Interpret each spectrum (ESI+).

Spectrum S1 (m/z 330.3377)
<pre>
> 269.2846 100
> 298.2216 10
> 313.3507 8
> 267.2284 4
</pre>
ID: The ion is C20H44NO2+. RT = 10.2 min.
Chance of each structure for C20H40O2 [M+NH4]+: 0.36 eicosanoate, CCCCCCCCCCCCCCCCCCCC(=O)O | 0.04 ethyl stearate, CCCCCCCCCCCCCCCCCC(=O)OCC | 0.04 3,7,11,15-tetramethylhexadec-2-ene-1,4-diol, CC(=CCO)C(O)CCC(C)CCCC(C)CCCC(C)C | 0.56 something else
Peak formulas, by exact mass: 269.2846 C18H37O+ loss of C2H7NO

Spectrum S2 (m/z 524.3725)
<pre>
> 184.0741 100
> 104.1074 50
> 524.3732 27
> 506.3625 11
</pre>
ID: [M+H]+ of LPC 18:0, C26H54NO7P (rule-based lipid annotation). RT = 9.5 min.
Peak formulas, by exact mass: 104.1074 C5H14NO+ | 184.0741 C5H15NO4P+ | 506.3625 C26H53NO6P+ loss of H2O | 524.3732 C26H55NO7P+ precursor

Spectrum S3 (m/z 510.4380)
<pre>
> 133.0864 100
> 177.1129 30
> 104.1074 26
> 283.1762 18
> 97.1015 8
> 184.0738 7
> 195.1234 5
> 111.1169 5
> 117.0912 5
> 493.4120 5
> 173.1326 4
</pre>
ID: The ion is C27H60NO7+. Likely class: Organooxygen compounds. RT = 10.2 min.
Peak formulas, by exact mass: 97.1015 C7H13+ | 111.1169 C8H15+ | 117.0912 C6H13O2+ | 173.1326 C13H17+ | 195.1234 C8H19O5+ | 283.1762 C12H27O7+ | 493.4120 C27H57O7+ loss of NH3

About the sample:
Source: Homo sapiens
Instrument: LTQ Orbitrap Velos
This injection: treatment: mock infection; strain: HEK293T-ACE2; material: cells; time: 24 h
Study: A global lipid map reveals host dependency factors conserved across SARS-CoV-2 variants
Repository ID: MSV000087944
